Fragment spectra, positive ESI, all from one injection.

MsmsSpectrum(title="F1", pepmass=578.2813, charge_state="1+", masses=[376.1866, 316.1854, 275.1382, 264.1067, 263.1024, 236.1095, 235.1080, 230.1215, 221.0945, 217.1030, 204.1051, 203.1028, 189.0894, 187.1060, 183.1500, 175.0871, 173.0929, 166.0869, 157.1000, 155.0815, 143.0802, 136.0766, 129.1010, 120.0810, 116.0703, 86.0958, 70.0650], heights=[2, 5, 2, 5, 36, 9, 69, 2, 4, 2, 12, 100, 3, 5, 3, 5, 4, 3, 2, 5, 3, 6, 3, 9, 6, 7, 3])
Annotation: Likely formula C27H39N5O9 ([M+H]+, ion C27H40N5O9+). Likely class: Polypeptides. Confidence 0.98. Observed at 231 s.
Ranked candidates for C27H39N5O9 [M+H]+: CC(C)CC(NC(=O)C(Cc1ccccc1)NC(=O)C(N)CC(=O)O)C(=O)N1CCCC1C(=O)NC(CO)C(=O)O (in silico), p=11% | CCC(C)C(NC(=O)C(Cc1ccccc1)NC(=O)C(N)CC(=O)O)C(=O)N1CCCC1C(=O)NC(CO)C(=O)O (in silico), p=7% | other, p=82%
Assigned peaks: 263.1024 = C13H15N2O4+ | 235.1080 = C12H15N2O3+ | 203.1028 = C8H15N2O4+ | 175.0871 = C10H11N2O+ | 173.0929 = C7H13N2O3+ | 155.0815 = C7H11N2O2+ | 136.0766 = C8H10NO+ | 120.0810 = C8H10N+ | 116.0703 = C5H10NO2+ | 86.0958 = C5H12N+

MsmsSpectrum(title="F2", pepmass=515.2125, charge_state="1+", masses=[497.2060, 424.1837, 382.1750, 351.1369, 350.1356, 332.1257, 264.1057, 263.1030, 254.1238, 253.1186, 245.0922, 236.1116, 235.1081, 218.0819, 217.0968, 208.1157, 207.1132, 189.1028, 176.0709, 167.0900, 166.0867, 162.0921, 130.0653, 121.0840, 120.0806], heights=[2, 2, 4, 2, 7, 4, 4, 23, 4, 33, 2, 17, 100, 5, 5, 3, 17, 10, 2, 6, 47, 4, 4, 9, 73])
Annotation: Likely formula C25H30N4O8 ([M+H]+, ion C25H31N4O8+). Confidence 1.00. Observed at 240 s.
Ranked candidates for C25H30N4O8 [M+H]+: NC(CC(=O)O)C(=O)NC(Cc1ccccc1)C(=O)NC(CO)C(=O)NC(Cc1ccccc1)C(=O)O (in silico), p=17% | NC(Cc1ccccc1)C(=O)NC(CC(=O)O)C(=O)NC(CO)C(=O)NC(Cc1ccccc1)C(=O)O (in silico), p=5% | other, p=78%
Assigned peaks: 350.1356 = C16H20N3O6+ loss of C9H11NO2 | 263.1030 = C13H15N2O4+ | 253.1186 = C12H17N2O4+ | 235.1081 = C12H15N2O3+ | 218.0819 = C12H12NO3+ | 217.0968 = C12H13N2O2+ | 207.1132 = C11H15N2O2+ | 189.1028 = C11H13N2O+ | 166.0867 = C9H12NO2+ | 120.0806 = C8H10N+

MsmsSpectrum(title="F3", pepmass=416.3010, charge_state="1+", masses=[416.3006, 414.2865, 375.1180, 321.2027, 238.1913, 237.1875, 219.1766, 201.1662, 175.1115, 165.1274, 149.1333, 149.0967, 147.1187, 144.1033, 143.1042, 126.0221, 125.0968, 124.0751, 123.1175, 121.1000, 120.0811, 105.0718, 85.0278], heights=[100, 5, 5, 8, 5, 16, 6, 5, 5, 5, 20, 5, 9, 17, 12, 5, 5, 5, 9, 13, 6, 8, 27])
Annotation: Level 3: CAR 15:1;O2 | C22H41NO6 | [M+H]+. Observed at 261 s.
Assigned peaks: 416.3006 = C22H42NO6+ (precursor) | 175.1115 = C12H15O+ | 165.1274 = C11H17O+ | 149.1333 = C11H17+ | 149.0967 = C10H13O+ | 125.0968 = C8H13O+ | 124.0751 = C7H10NO+ | 123.1175 = C9H15+ | 120.0811 = C8H10N+ | 85.0278 = C4H5O2+

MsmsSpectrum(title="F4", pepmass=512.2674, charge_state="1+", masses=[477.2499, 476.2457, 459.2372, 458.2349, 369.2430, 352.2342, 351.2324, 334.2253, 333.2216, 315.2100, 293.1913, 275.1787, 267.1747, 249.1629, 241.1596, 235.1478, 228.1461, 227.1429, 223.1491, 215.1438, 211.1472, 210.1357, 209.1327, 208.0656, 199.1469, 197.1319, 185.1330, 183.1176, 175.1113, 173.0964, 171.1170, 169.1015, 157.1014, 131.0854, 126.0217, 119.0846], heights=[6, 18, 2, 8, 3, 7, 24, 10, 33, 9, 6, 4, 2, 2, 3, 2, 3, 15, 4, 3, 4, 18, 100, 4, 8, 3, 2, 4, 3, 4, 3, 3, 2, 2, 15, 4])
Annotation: Likely formula C26H41NO7S ([M+H]+, ion C26H42NO7S+). Confidence 0.77. Observed at 264 s.
Ranked candidates for C26H41NO7S [M+H]+: CC(CCC(=O)NCCS(=O)(=O)O)C1CCC2C3C(O)CC4=CC(=O)CCC4(C)C3CC(O)C12C (in silico), p=11% | other, p=89%
Assigned peaks: 476.2457 = C26H38NO5S+ loss of 2 H2O | 458.2349 = C26H36NO4S+ loss of 3 H2O | 351.2324 = C24H31O2+ loss of C2H11NO5S | 333.2216 = C24H29O+ loss of C2H13NO6S | 315.2100 = C24H27+ loss of C2H15NO7S | 227.1429 = C16H19O+ | 209.1327 = C16H17+ | 173.0964 = C12H13O+ | 126.0217 = C2H8NO3S+

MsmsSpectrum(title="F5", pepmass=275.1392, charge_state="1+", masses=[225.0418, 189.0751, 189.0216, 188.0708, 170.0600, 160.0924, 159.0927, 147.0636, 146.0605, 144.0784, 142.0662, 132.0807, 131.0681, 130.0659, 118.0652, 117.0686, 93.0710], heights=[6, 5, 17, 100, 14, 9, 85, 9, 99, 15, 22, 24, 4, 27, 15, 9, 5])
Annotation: Likely formula C15H18N2O3 ([M+H]+, ion C15H19N2O3+). Likely class: Carboxylic acids and derivatives. Confidence 1.00. Observed at 271 s.
Ranked candidates for C15H18N2O3 [M+H]+: C4:0 N-Acyl Tryptophan, CCCC(=O)NC(Cc1c[nH]c2ccccc12)C(=O)O (in silico), p=7% | 3-(1H-indol-3-yl)-2-(2-methylpropanamido)propanoic acid, CC(C)C(=O)NC(Cc1c[nH]c2ccccc12)C(=O)O, p=5% | other, p=88%
Assigned peaks: 188.0708 = C11H10NO2+ loss of C4H9NO | 170.0600 = C11H8NO+ loss of C4H11NO2 | 159.0927 = C10H11N2+ loss of C5H8O3 | 146.0605 = C9H8NO+ loss of C6H11NO2 | 132.0807 = C9H10N+ loss of C6H9NO3 | 130.0659 = C9H8N+ loss of C6H11NO3 | 118.0652 = C8H8N+ loss of C7H11NO3

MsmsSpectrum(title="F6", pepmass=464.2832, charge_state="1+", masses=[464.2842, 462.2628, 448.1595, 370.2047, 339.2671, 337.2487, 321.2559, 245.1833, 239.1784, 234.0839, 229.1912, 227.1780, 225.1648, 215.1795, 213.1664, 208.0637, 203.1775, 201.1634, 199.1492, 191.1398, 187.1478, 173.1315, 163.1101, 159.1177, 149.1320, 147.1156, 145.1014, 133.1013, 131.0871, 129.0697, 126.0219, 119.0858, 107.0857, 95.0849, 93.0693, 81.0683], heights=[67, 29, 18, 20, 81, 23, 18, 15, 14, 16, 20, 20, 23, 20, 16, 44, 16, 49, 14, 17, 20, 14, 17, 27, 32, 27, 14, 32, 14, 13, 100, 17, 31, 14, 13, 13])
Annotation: Ion formula C26H42NO4S+; adduct and structure open. Likely class: Steroids and steroid derivatives. Confidence 1.00. Observed at 274 s.
Assigned peaks: 464.2842 = C26H42NO4S+ (precursor) | 370.2047 = C19H32NO4S+ loss of C7H10 | 339.2671 = C24H35O+ loss of C2H7NO3S | 225.1648 = C17H21+ | 215.1795 = C16H23+ | 213.1664 = C13H25S+ | 208.0637 = C7H14NO4S+ | 201.1634 = C15H21+ | 187.1478 = C14H19+ | 159.1177 = C12H15+ | 149.1320 = C11H17+ | 145.1014 = C11H13+ | 133.1013 = C10H13+ | 129.0697 = C10H9+ | 126.0219 = C2H8NO3S+ | 119.0858 = C9H11+ | 107.0857 = C8H11+ | 95.0849 = C7H11+ | 93.0693 = C7H9+

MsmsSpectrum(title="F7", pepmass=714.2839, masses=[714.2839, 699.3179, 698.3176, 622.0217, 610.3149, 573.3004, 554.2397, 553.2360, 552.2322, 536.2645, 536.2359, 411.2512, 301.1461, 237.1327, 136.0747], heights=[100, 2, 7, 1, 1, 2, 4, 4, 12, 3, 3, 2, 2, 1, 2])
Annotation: No annotation. Observed at 280 s.

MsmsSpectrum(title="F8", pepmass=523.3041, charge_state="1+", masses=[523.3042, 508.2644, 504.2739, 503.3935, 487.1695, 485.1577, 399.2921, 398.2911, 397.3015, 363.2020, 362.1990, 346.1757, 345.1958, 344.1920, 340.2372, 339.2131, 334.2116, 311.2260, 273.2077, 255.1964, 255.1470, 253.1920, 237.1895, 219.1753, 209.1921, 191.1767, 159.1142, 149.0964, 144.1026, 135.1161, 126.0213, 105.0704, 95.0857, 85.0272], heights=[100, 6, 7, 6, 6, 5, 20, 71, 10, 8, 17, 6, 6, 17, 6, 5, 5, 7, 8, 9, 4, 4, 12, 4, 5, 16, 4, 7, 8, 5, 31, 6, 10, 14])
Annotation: Likely formula C24H46N2O8S ([M+H]+, ion C24H47N2O8S+). Confidence 0.91. Observed at 288 s.
Ranked candidates for C24H46N2O8S [M+H]+: C[N+](C)(C)CC(CC(=O)[O-])OC(=O)CCCCCCCCCCCCCC(=O)NCCS(=O)(=O)O (in silico), p=22% | other, p=78%
Assigned peaks: 523.3042 = C24H47N2O8S+ (precursor) | 398.2911 = C22H40NO5+ loss of C2H7NO3S | 362.1990 = C17H32NO5S+ loss of C7H15NO3 | 339.2131 = C14H31N2O7+ loss of C10H16OS | 273.2077 = C18H27NO+• | 255.1964 = C15H27O3+ | 253.1920 = C14H25N2O2+ | 219.1753 = C15H23O+ | 149.0964 = C10H13O+ | 144.1026 = C7H14NO2+ | 135.1161 = C10H15+ | 105.0704 = C8H9+ | 95.0857 = C7H11+

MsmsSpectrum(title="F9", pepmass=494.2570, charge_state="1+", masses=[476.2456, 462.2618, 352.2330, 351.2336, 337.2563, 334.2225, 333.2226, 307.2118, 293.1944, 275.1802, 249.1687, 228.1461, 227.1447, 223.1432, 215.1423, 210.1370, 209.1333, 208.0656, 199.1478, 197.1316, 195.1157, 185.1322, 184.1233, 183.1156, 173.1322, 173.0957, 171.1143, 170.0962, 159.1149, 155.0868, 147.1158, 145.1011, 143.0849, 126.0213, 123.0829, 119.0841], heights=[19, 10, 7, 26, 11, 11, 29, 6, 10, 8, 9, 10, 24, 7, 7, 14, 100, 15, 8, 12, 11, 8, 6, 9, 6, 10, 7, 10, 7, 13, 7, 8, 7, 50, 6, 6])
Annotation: Ion formula C26H40NO6S+; adduct and structure open. Likely class: Steroids and steroid derivatives. Confidence 0.97. Observed at 297 s.
Ranked candidates: CC(CCC(=O)NCCS(=O)(=O)O)C1CCC2C3C(O)CC4=CC(=O)CCC4(C)C3CC(O)C12C as [M+H-H2O]+ (in silico), p=12% | CC(CCC(=O)NCCS(=O)(=O)O)C1CCC2C3C=CC4=CC(=O)CCC4(C)C3CC(O)C12C as [M+H]+ (in silico), p=9% | other, p=79%
Assigned peaks: 476.2456 = C26H38NO5S+ loss of H2O | 337.2563 = C21H37OS+ loss of C5H3NO5 | 334.2225 = C16H32NO6+ loss of C10H8S | 333.2226 = C24H29O+ loss of C2H11NO5S | 307.2118 = C15H31O6+ loss of C11H9NS | 293.1944 = C18H29OS+ | 249.1687 = C12H25O5+ | 215.1423 = C15H19O+ | 209.1333 = C16H17+ | 199.1478 = C15H19+ | 197.1316 = C15H17+ | 185.1322 = C14H17+ | 173.1322 = C13H17+ | 173.0957 = C12H13O+ | 170.0962 = C12H12N+ | 145.1011 = C11H13+ | 143.0849 = C11H11+ | 126.0213 = C2H8NO3S+

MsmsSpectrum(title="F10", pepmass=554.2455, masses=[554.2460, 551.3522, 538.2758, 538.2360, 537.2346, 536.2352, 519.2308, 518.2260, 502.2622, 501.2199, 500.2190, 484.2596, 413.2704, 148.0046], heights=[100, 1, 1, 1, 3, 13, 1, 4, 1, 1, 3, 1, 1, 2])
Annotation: Unassigned. Observed at 299 s.

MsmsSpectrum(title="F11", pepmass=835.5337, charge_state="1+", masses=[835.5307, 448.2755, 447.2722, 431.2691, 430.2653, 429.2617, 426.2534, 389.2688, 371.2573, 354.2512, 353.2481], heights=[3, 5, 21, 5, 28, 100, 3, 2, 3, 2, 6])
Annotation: Ion formula C48H76NaO10+; adduct and structure open. Likely class: Steroids and steroid derivatives. Confidence 0.97. Observed at 321 s.
Assigned peaks: 835.5307 = C48H76NaO10+ (precursor) | 447.2722 = C24H40NaO6+ | 429.2617 = C24H38NaO5+ | 353.2481 = C24H33O2+

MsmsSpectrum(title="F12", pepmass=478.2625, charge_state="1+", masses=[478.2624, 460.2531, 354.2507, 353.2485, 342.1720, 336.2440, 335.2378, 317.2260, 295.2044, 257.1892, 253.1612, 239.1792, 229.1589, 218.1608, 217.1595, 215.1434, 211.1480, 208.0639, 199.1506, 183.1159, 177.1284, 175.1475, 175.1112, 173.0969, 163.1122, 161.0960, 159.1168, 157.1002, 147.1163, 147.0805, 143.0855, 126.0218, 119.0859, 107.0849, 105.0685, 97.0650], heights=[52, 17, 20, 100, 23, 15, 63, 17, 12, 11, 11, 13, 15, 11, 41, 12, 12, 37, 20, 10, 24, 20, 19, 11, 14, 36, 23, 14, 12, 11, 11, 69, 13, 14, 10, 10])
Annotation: Likely formula C26H39NO5S ([M+H]+, ion C26H40NO5S+). Confidence 0.91. Observed at 335 s.
Ranked candidates: CC(CCC(=O)NCCS(=O)(=O)O)C1CCC2C3C=CC4=CC(=O)CCC4(C)C3CCC12C as [M+H]+ (in silico), p=17% | CC(CCC(=O)NCCS(=O)(=O)O)C1CCC2C3C(O)CC4=CC(=O)CCC4(C)C3CCC12C as [M+H-H2O]+, p=6% | other, p=77%
Assigned peaks: 478.2624 = C26H40NO5S+ (precursor) | 460.2531 = C26H38NO4S+ loss of H2O | 353.2485 = C24H33O2+ loss of C2H7NO3S | 335.2378 = C24H31O+ loss of C2H9NO4S | 317.2260 = C24H29+ loss of C2H11NO5S | 257.1892 = C18H25O+ | 253.1612 = C15H25OS+ | 239.1792 = C18H23+ | 229.1589 = C16H21O+ | 217.1595 = C15H21O+ | 215.1434 = C15H19O+ | 211.1480 = C16H19+ | 208.0639 = C7H14NO4S+ | 199.1506 = C12H23S+ | 183.1159 = C14H15+ | 177.1284 = C12H17O+ | 175.1475 = C13H19+ | 175.1112 = C12H15O+ | 173.0969 = C12H13O+ | 163.1122 = C11H15O+ | 161.0960 = C11H13O+ | 159.1168 = C12H15+ | 147.1163 = C11H15+ | 147.0805 = C10H11O+ | 143.0855 = C11H11+ | 126.0218 = C2H8NO3S+ | 119.0859 = C9H11+ | 107.0849 = C8H11+ | 97.0650 = C6H9O+

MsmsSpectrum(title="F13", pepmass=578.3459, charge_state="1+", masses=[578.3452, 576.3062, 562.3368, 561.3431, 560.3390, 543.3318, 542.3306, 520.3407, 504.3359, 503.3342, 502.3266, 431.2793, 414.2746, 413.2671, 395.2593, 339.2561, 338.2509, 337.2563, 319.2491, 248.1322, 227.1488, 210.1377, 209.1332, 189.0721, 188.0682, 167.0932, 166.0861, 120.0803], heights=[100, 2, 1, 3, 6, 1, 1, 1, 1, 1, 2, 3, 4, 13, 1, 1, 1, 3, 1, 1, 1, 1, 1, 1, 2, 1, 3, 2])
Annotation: Phe-CA, CC(CCC(=O)NC(Cc1ccccc1)C(=O)O)C1CCC2C3C(O)CC4CC(O)CCC4(C)C3CC(O)C12C or a close isomer (C33H49NO6, [M+Na]+). Likely class: Steroids and steroid derivatives. Confidence 0.94. Observed at 360 s.
Ranked candidates for C33H49NO6 [M+Na]+: Phe-CA, CC(CCC(=O)NC(Cc1ccccc1)C(=O)O)C1CCC2C3C(O)CC4CC(O)CCC4(C)C3CC(O)C12C, p=49% | other, p=51%
Assigned peaks: 578.3452 = C33H49NNaO6+ (precursor) | 431.2793 = C26H39O5+ loss of C7H10NNaO | 414.2746 = C24H39NaO4+• | 395.2593 = C26H35O3+ loss of C7H14NNaO3 | 319.2491 = C17H35O5+ | 209.1332 = C16H17+ | 188.0682 = C9H11NNaO2+ | 166.0861 = C9H12NO2+ | 120.0803 = C8H10N+

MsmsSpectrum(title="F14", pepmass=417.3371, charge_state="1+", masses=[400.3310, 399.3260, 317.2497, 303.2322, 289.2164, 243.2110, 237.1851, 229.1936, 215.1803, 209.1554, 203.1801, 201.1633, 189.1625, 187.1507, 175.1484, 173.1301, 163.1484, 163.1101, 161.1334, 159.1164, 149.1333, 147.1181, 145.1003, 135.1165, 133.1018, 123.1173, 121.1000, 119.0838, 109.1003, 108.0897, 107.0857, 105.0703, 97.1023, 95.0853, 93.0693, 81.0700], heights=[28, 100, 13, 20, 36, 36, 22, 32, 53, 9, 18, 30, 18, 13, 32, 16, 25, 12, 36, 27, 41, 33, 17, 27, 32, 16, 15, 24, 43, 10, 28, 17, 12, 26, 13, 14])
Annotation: Ion formula C27H45O3+; adduct and structure open. Confidence 0.99. Observed at 442 s.
Assigned peaks: 399.3260 = C27H43O2+ loss of H2O | 303.2322 = C20H31O2+ loss of C7H14O | 289.2164 = C19H29O2+ loss of C8H16O | 243.2110 = C18H27+ loss of C9H18O3 | 237.1851 = C15H25O2+ loss of C12H20O | 215.1803 = C16H23+ | 203.1801 = C15H23+ | 201.1633 = C15H21+ | 175.1484 = C13H19+ | 163.1484 = C12H19+ | 161.1334 = C12H17+ | 159.1164 = C12H15+ | 149.1333 = C11H17+ | 145.1003 = C11H13+ | 135.1165 = C10H15+ | 133.1018 = C10H13+ | 123.1173 = C9H15+ | 109.1003 = C8H13+ | 107.0857 = C8H11+ | 105.0703 = C8H9+ | 95.0853 = C7H11+ | 93.0693 = C7H9+ | 81.0700 = C6H9+

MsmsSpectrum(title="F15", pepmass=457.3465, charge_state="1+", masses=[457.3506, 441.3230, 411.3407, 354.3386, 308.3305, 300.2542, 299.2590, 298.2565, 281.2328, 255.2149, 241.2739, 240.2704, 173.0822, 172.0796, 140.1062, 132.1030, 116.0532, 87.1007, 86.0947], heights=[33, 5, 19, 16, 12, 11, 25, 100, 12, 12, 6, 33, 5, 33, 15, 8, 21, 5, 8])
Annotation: Likely formula C25H48N2O3S ([M+H]+, ion C25H49N2O3S+). Likely class: Carboxylic acids and derivatives. Confidence 0.97. Observed at 552 s.
Assigned peaks: 457.3506 = C25H49N2O3S+ (precursor) | 411.3407 = C24H47N2OS+ loss of CH2O2 | 308.3305 = C21H42N+ loss of C4H7NO3S | 300.2542 = C17H34NO3+ loss of C8H15NS | 298.2565 = C18H36NS+ loss of C7H13NO3 | 255.2149 = C16H31S+ | 172.0796 = C8H14NOS+ | 140.1062 = C8H14NO+ | 116.0532 = C5H10NS+

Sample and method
Organism: Acinonyx jubatus
MS platform: maXis
Study design: Fecal metabolomics of captive cheetahs during a diet change between meat diets, studied in relation to liver disease (necrosis). Feed, water and blank samples are included as controls. Samples were collected before, during and after the diet transition.
Sample: health: healthy; method: C18 positive ESI maXis; material: feces; time: revert
Study: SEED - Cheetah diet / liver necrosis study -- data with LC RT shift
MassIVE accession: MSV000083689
